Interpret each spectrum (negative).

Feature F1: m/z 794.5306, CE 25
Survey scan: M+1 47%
794.5304 [47.4] (C44H77NO9P- (precursor))
742.5336 [10.0]
508.3006 [6.6]
303.2307 [100.0] (C20H31O2-)
283.2623 [37.0] (C18H35O2-)
280.2340 [4.5]
279.2311 [26.1]
259.2418 [5.7] (C19H31-)
255.2314 [8.3]
Interpretation: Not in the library, but it fragments like PE 38:4 offset by +27.9949 = +CO. That gives C44H78NO9P ([M-H]-). Treat the relationship as a lead only. RT = 555 s

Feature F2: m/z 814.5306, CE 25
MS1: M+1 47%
814.5348 [39.8] (C47H77NO8P- (precursor))
504.3071 [16.8]
327.2307 [100.0] (C22H31O2-)
307.2625 [79.8] (C20H35O2-)
285.2680 [7.8]
284.2656 [13.6]
283.2384 [39.4]
229.1945 [7.3] (C17H25-)
152.9943 [7.4] (C3H6O5P-)
78.9573 [5.9]
Interpretation: C47H77NO8P-; most likely C47H78NO8P as [M-H]-. No structure assigned. Likely class: Glycerophospholipids. RT = 556 s

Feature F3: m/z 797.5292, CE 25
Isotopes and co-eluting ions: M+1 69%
797.5299 [68.5] (C44H78O10P- (precursor))
511.2988 [7.9] (C24H48O9P-)
303.2308 [100.0] (C20H31O2-)
283.2621 [42.8] (C18H35O2-)
259.2404 [6.6] (C19H31-)
152.9939 [7.6] (C3H6O5P-)
Interpretation: Level 3: PG 18:0_20:4 | C44H79O10P | [M-H]-. RT = 556 s

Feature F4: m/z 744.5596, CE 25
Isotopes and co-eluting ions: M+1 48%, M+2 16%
698.5537 [100.0] (C40H76NO8- (CH2O2 lost))
536.5015 [91.5] (C34H66NO3-)
281.2380 [18.7]
280.2338 [36.7]
279.2312 [35.6] (C18H31O2-)
255.2307 [21.2] (C16H31O2-)
119.0333 [26.9] (C4H7O4-)
113.0226 [15.7] (C5H5O3-)
101.0227 [29.5] (C4H5O3-)
89.0227 [34.8]
Interpretation: Ion formula C41H78NO10-; adduct and structure open. RT = 559 s

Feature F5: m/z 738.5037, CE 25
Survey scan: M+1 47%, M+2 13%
738.5037 [18.8] (C41H73NO8P- (precursor))
452.2751 [8.7] (C21H43NO7P-)
303.2306 [100.0] (C20H31O2-)
259.2411 [6.8] (C19H31-)
255.2310 [40.9] (C16H31O2-)
Interpretation: Lipid: PE 16:0_20:4 (C41H74NO8P, [M-H]-). RT = 559 s

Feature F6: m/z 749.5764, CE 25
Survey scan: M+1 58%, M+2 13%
689.5557 [100.0] (C38H78N2O6P- (C2H4O2 lost))
168.0411 [14.2] (C4H11NO4P-)
Interpretation: sphingomyelin; SM 34:0;O2; C39H81N2O6P; [M+HCOO]-. RT = 559 s

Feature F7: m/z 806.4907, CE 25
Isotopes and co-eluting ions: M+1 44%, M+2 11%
738.5037 [42.8] (C41H73NO8P- (CHNaO2 lost))
452.2757 [8.9]
303.2307 [100.0] (C20H31O2-)
259.2406 [6.7] (C19H31-)
255.2310 [38.3] (C16H31O2-)
Interpretation: [M-H+HCOONa]- of PE 36:4, C41H74NO8P. Another ion of the same compound would help confirm this. RT = 562 s

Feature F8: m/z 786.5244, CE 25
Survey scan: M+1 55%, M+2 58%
786.5236 [22.9] (C42H77NO10P- (precursor))
699.4926 [82.4] (C39H72O8P- (C3H5NO2 lost))
437.2643 [28.1] (C21H42O7P-)
419.2538 [69.9] (C21H40O6P-)
415.2227 [14.2] (C21H36O6P-)
283.2621 [100.0] (C18H35O2-)
279.2306 [40.8] (C18H31O2-)
152.9939 [40.4] (C3H6O5P-)
78.9574 [18.2]
Interpretation: [M-H]- of PS 18:0_18:2, C42H78NO10P (rule-based lipid annotation). RT = 562 s

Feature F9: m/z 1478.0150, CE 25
738.5034 [46.4]
452.2751 [9.3] (C21H43NO7P-)
304.2342 [4.2]
303.2306 [100.0] (C20H31O2-)
259.2411 [6.1] (C19H31-)
255.2309 [40.4] (C16H31O2-)
Interpretation: Ion formula C82H147N2O16P2-; adduct and structure open. Likely class: Glycerophospholipids. Another ion of the same compound would help confirm this. RT = 563 s

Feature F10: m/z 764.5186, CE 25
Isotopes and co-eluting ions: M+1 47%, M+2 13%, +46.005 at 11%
764.5191 [27.9] (C43H75NO8P- (precursor))
478.2905 [8.6] (C23H45NO7P-)
329.2463 [27.7] (C22H33O2-)
303.2307 [100.0] (C20H31O2-)
281.2466 [45.3] (C18H33O2-)
259.2412 [7.6] (C19H31-)
255.2311 [14.3] (C16H31O2-)
140.0098 [4.6] (C2H7NO4P-)
Interpretation: Level 3: PE 18:1_20:4 | C43H76NO8P | [M-H]-. RT = 564 s

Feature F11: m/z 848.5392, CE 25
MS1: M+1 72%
764.5215 [14.9]
761.5060 [42.3] (C44H74O8P- (C3H5NO2 lost))
451.2796 [26.1] (C22H44O7P-)
433.2698 [64.6] (C22H42O6P-)
327.2316 [12.5]
303.2305 [39.7] (C20H31O2-)
297.2777 [100.0] (C19H37O2-)
281.2464 [11.8] (C18H33O2-)
152.9937 [40.0] (C3H6O5P-)
78.9574 [15.0]
Interpretation: phosphatidylserine; PS 19:0_22:6; C47H80NO10P; [M-H]-. RT = 567 s

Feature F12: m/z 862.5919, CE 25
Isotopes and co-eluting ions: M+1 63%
802.5714 [77.2] (C47H81NO7P- (C2H4O2 lost))
492.3437 [20.6]
474.3351 [9.8] (C32H44NO2-)
327.2305 [100.0] (C22H31O2-)
283.2389 [35.9]
279.2294 [6.7]
241.0097 [9.6] (C6H10O8P-)
229.1948 [7.7] (C17H25-)
96.9583 [84.3]
79.9556 [6.2]
Interpretation: C49H85NO9P-; most likely C48H84NO7P as [M+HCOO]-. No structure assigned. RT = 568 s

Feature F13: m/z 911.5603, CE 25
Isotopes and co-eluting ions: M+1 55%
911.5604 [100.0] (C49H84O13P- (precursor))
581.3052 [16.5] (C27H50O11P-)
419.2542 [15.8] (C21H40O6P-)
329.2464 [30.5] (C22H33O2-)
297.0340 [4.3]
285.2562 [7.8] (C21H33-)
283.2623 [29.9] (C18H35O2-)
241.0099 [28.1] (C6H10O8P-)
222.9991 [7.0] (C6H8O7P-)
152.9941 [9.7] (C3H6O5P-)
Interpretation: Lipid: PI 18:0_22:5 (C49H85O13P, [M-H]-). Double-bond positions are not determined. RT = 569 s

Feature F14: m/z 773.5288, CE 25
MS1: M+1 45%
773.5297 [64.9] (C42H78O10P- (precursor))
511.2998 [4.9] (C24H48O9P-)
283.2624 [32.8] (C18H35O2-)
279.2309 [100.0] (C18H31O2-)
152.9938 [7.9] (C3H6O5P-)
Interpretation: Head-group and chain ions give phosphatidylglycerol (or its isomer BMP): PG 18:0_18:2, C42H79O10P, [M-H]-. Chain lengths come from the fragments; sn-positions and double-bond positions are open. RT = 570 s

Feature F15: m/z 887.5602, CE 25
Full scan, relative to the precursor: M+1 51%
887.5606 [100.0] (C47H84O13P- (precursor))
599.3155 [2.9] (C27H52O12P-)
581.3058 [11.1] (C27H50O11P-)
419.2540 [14.5] (C21H40O6P-)
305.2464 [27.2] (C20H33O2-)
297.0362 [2.9] (C9H14O9P-)
283.2624 [26.1] (C18H35O2-)
241.0101 [23.6] (C6H10O8P-)
222.9986 [4.7] (C6H8O7P-)
152.9941 [7.9] (C3H6O5P-)
Interpretation: [M-H]- of PI 18:0_20:3, C47H85O13P (rule-based lipid annotation). RT = 571 s

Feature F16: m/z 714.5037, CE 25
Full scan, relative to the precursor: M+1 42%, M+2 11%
714.5037 [19.8] (C39H73NO8P- (precursor))
452.2750 [4.8] (C21H43NO7P-)
279.2308 [100.0] (C18H31O2-)
255.2310 [31.5] (C16H31O2-)
Interpretation: [M-H]- of PE 16:0_18:2, C39H74NO8P (rule-based lipid annotation). RT = 571 s

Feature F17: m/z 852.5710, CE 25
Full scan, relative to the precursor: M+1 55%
792.5502 [59.3] (C45H79NO8P- (C2H4O2 lost))
480.3057 [13.0] (C23H47NO7P-)
329.2462 [100.0] (C22H33O2-)
303.2305 [5.5] (C20H31O2-)
301.2150 [14.2] (C20H29O2-)
285.2567 [19.2] (C21H33-)
283.2617 [5.6] (C18H35O2-)
255.2310 [46.2] (C16H31O2-)
Interpretation: Level 3: PC 16:0_22:5 | C46H82NO8P | [M+HCOO]-. RT = 572 s

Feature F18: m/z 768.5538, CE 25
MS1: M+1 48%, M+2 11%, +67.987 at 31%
768.5499 [19.8] (C43H79NO8P- (precursor))
480.3066 [5.5] (C23H47NO7P-)
305.2463 [100.0] (C20H33O2-)
279.2310 [6.4] (C18H31O2-)
255.2310 [34.0] (C16H31O2-)
Interpretation: C43H79NO8P-; most likely C43H80NO8P as [M-H]-. No structure assigned. Likely class: Glycerophospholipids. RT = 573 s.
Ranked candidates for C43H80NO8P [M-H]-: PE-NMe2(16:0/20:3(5Z,8Z,11Z)), CCCCCCCCC=CCC=CCC=CCCCC(=O)OC(COC(=O)CCCCCCCCCCCCCCC)COP(=O)(O)OCCN(C)C (0.28) | PE-NMe2(20:3(8Z,11Z,14Z)/16:0), CCCCCC=CCC=CCC=CCCCCCCC(=O)OCC(COP(=O)(O)OCCN(C)C)OC(=O)CCCCCCCCCCCCCCC (0.12) | PE-NMe2(18:3(6Z,9Z,12Z)/18:0), CCCCCC=CCC=CCC=CCCCCC(=O)OCC(COP(=O)(O)OCCN(C)C)OC(=O)CCCCCCCCCCCCCCCCC (0.04) | none of these (0.56)

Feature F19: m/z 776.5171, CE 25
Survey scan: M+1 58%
776.5203 [40.3] (C44H75NO8P- (precursor))
466.2908 [20.4] (C22H45NO7P-)
448.2781 [4.3]
327.2307 [100.0] (C22H31O2-)
283.2404 [39.3] (C21H31-)
269.2468 [83.8] (C17H33O2-)
253.2162 [5.3] (C16H29O2-)
229.1942 [5.9] (C17H25-)
196.0358 [5.6] (C5H11NO5P-)
140.0099 [6.5] (C2H7NO4P-)
Interpretation: PE 17:0_22:6, C44H76NO8P, [M-H]-; phosphatidylethanolamine by its class-specific fragments. RT = 574 s

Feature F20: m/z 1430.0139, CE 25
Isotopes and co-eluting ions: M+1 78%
714.5040 [52.4]
452.2762 [6.0]
279.2309 [100.0] (C18H31O2-)
255.2311 [32.5] (C16H31O2-)
Interpretation: Ion formula C78H147N2O16P2-; adduct and structure open. Likely class: Glycerophospholipids. Another ion of the same compound would help confirm this. RT = 575 s

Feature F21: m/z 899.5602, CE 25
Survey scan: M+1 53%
899.5601 [100.0] (C48H84O13P- (precursor))
595.3228 [13.3]
433.2696 [15.8] (C22H42O6P-)
303.2307 [31.6] (C20H31O2-)
297.2779 [29.9] (C19H37O2-)
297.0360 [4.6] (C9H14O9P-)
241.0102 [25.8] (C6H10O8P-)
222.9992 [6.2] (C6H8O7P-)
152.9938 [7.5] (C3H6O5P-)
78.9576 [4.1] (O3P-)
Interpretation: Level 3: PI 19:0_20:4 | C48H85O13P | [M-H]-. RT = 577 s

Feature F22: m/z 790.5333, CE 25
790.5344 [23.3] (C45H77NO8P- (precursor))
730.5349 [60.9]
329.2459 [10.2] (C22H33O2-)
307.2620 [43.0] (C20H35O2-)
303.2307 [100.0] (C20H31O2-)
281.2466 [42.5] (C18H33O2-)
267.2310 [87.9] (C17H31O2-)
255.2311 [29.3] (C16H31O2-)
253.2158 [6.9] (C16H29O2-)
241.2152 [11.0] (C15H29O2-)
Interpretation: C45H77NO8P-; most likely C45H78NO8P as [M-H]-. No structure assigned. Likely class: Glycerophospholipids. RT = 577 s

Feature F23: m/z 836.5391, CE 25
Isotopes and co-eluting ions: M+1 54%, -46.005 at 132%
836.5399 [14.0] (C46H79NO10P- (precursor))
776.5573 [8.1]
749.5084 [54.9] (C43H74O8P- (C3H5NO2 lost))
437.2640 [25.9] (C21H42O7P-)
419.2538 [62.2] (C21H40O6P-)
329.2462 [24.1] (C22H33O2-)
303.2312 [15.1] (C20H31O2-)
283.2623 [100.0] (C18H35O2-)
152.9939 [40.2] (C3H6O5P-)
78.9574 [15.9]
Interpretation: phosphatidylserine; PS 18:0_22:5; C46H80NO10P; [M-H]-. RT = 577 s

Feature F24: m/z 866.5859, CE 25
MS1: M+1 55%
806.5665 [57.2] (C46H81NO8P- (C2H4O2 lost))
520.3348 [9.4]
329.2461 [37.2] (C22H33O2-)
303.2700 [5.0]
303.2307 [100.0] (C20H31O2-)
295.2618 [36.3] (C19H35O2-)
279.2323 [6.5]
269.2476 [15.2]
259.2410 [4.3] (C19H31-)
Interpretation: [M+HCOO]- of PC 39:5, C47H84NO8P (rule-based lipid annotation). RT = 578 s

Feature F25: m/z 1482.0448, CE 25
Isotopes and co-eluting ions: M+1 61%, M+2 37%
740.5199 [33.1]
478.2903 [6.0] (C23H45NO7P-)
303.2306 [13.8] (C20H31O2-)
281.2467 [33.5] (C18H33O2-)
280.2344 [6.6]
279.2309 [100.0] (C18H31O2-)
255.2305 [5.6] (C16H31O2-)
Interpretation: Ion formula C82H151N2O16P2-; adduct and structure open. Likely class: Glycerophospholipids. Another ion of the same compound would help confirm this. RT = 578 s

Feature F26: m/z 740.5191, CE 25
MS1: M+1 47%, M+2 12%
740.5195 [18.8] (C41H75NO8P- (precursor))
478.2903 [4.3] (C23H45NO7P-)
281.2464 [35.6] (C18H33O2-)
279.2309 [100.0] (C18H31O2-)
Interpretation: phosphatidylethanolamine; PE 18:1_18:2; C41H76NO8P; [M-H]-. RT = 579 s

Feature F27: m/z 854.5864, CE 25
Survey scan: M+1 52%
794.5660 [44.5] (C45H81NO8P- (C2H4O2 lost))
506.3202 [5.5] (C25H49NO7P-)
305.2464 [100.0] (C20H33O2-)
281.2466 [34.4] (C18H33O2-)
Interpretation: phosphatidylcholine; PC 18:1_20:3; C46H84NO8P; [M+HCOO]-. RT = 579 s

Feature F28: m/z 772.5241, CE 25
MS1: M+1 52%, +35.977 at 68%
772.5243 [36.2] (C45H75NO7P- (precursor))
462.2958 [35.9] (C23H45NO6P-)
444.2856 [11.0] (C23H43NO5P-)
327.2307 [100.0] (C22H31O2-)
283.2412 [44.0] (C21H31-)
229.1947 [6.5] (C17H25-)
Interpretation: C45H75NO7P-; most likely C45H76NO7P as [M-H]-. No structure assigned. Likely class: Glycerophospholipids. RT = 579 s

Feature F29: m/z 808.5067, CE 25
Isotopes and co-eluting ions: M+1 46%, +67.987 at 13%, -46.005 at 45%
740.5193 [42.1] (C41H75NO8P- (CHNaO2 lost))
478.2899 [5.1] (C23H45NO7P-)
281.2465 [35.9] (C18H33O2-)
279.2309 [100.0] (C18H31O2-)
Interpretation: Ion formula C42H76NNaO10P-; adduct and structure open. Likely class: Glycerophospholipids. Another ion of the same compound would help confirm this. RT = 579 s

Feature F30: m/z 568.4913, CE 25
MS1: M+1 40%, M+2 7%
522.4854 [100.0] (C33H64NO3- (CH2O2 lost))
280.2621 [14.1] (C18H34NO-)
226.2029 [5.1]
88.0747 [5.2]
Interpretation: Ion formula C34H66NO5-; adduct and structure open. Likely class: Sphingolipids. RT = 582 s

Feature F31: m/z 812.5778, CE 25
752.5553 [50.4] (C43H79NO7P- (C2H4O2 lost))
725.5086 [77.8] (C41H74O8P- (C4H9NO lost))
466.3265 [14.4] (C23H49NO6P-)
437.2648 [27.6] (C21H42O7P-)
419.2541 [66.7] (C21H40O6P-)
305.2463 [37.3] (C20H33O2-)
303.2307 [100.0] (C20H31O2-)
283.2622 [99.7] (C18H35O2-)
152.9939 [45.9] (C3H6O5P-)
78.9574 [20.2]
Interpretation: C45H83NO9P-; most likely C44H82NO7P as [M+HCOO]-. No structure assigned. Likely class: Glycerophospholipids. RT = 582 s

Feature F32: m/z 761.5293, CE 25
761.5301 [100.0] (C41H78O10P- (precursor))
391.2246 [4.0] (C26H31O3-)
295.2621 [93.7] (C19H35O2-)
281.2467 [42.7] (C18H33O2-)
269.2466 [13.0] (C17H33O2-)
255.2309 [30.1] (C16H31O2-)
152.9941 [11.3] (C3H6O5P-)
Interpretation: PG 35:1, C41H79O10P, [M-H]-; phosphatidylglycerol (or its isomer BMP) by its class-specific fragments. RT = 583 s

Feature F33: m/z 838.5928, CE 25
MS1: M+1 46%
778.5703 [61.7] (C45H81NO7P- (C2H4O2 lost))
492.3423 [13.7] (C25H51NO6P-)
329.2461 [19.8] (C22H33O2-)
303.2305 [100.0] (C20H31O2-)
259.2411 [5.7] (C19H31-)
Interpretation: C47H85NO9P-; most likely C46H84NO7P as [M+HCOO]-. No structure assigned. RT = 585 s

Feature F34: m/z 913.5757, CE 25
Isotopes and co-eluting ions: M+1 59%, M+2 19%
913.5751 [100.0] (C49H86O13P- (precursor))
581.3063 [12.5] (C27H50O11P-)
419.2534 [14.8] (C21H40O6P-)
331.2615 [33.7] (C22H35O2-)
297.0357 [4.2] (C9H14O9P-)
283.2620 [31.2] (C18H35O2-)
241.0097 [28.3] (C6H10O8P-)
222.9991 [5.9] (C6H8O7P-)
152.9937 [8.3] (C3H6O5P-)
78.9574 [4.0]
Interpretation: phosphatidylinositol; PI 18:0_22:4; C49H87O13P; [M-H]-. RT = 586 s

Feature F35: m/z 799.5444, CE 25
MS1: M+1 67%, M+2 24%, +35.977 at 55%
799.5439 [69.8] (C44H80O10P- (precursor))
511.3000 [4.2] (C24H48O9P-)
419.2524 [4.2] (C21H40O6P-)
327.2298 [6.9] (C22H31O2-)
305.2462 [100.0] (C20H33O2-)
283.2626 [29.4] (C18H35O2-)
152.9938 [7.9] (C3H6O5P-)
Interpretation: Head-group and chain ions give phosphatidylglycerol (or its isomer BMP): PG 18:0_20:3, C44H81O10P, [M-H]-. RT = 587 s

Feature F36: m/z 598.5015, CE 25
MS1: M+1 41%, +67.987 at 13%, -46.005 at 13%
552.4965 [100.0] (C34H66NO4- (CH2O2 lost))
354.2504 [8.6]
335.9957 [8.3]
241.8802 [9.2]
Interpretation: Ion formula C35H68NO6-; adduct and structure open. Likely class: Sphingolipids. RT = 589 s

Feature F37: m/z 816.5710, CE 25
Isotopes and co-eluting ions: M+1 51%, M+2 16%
756.5500 [46.7] (C42H79NO8P- (C2H4O2 lost))
494.3228 [5.6] (C24H49NO7P-)
279.2307 [100.0] (C18H31O2-)
269.2466 [33.9] (C17H33O2-)
Interpretation: Level 3: PC 17:0_18:2 | C43H82NO8P | [M+HCOO]-. RT = 590 s

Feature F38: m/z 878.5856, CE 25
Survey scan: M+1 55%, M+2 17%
818.5652 [64.8] (C47H81NO8P- (C2H4O2 lost))
508.3373 [15.0] (C25H51NO7P-)
327.2303 [100.0] (C22H31O2-)
283.2679 [49.4]
283.2354 [15.2]
229.1940 [5.1] (C17H25-)
168.0416 [4.3] (C4H11NO4P-)
Interpretation: C49H85NO10P-; most likely C48H84NO8P as [M+HCOO]-. No structure assigned. Likely class: Glycerophospholipids. RT = 591 s

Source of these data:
Instrument: Thermo Q Exactive Plus Orbitrap
Study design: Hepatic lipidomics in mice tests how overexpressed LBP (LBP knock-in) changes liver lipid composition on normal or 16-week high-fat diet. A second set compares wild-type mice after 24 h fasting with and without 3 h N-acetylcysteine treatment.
Sample metadata: method: negative mode, reversed phase C18; run type: pooled QC; material: Liver; chromatography: Reversed phase; ACQUITY UPLC CSH C18 (100 x 2.1mm,1.7um)
Dataset: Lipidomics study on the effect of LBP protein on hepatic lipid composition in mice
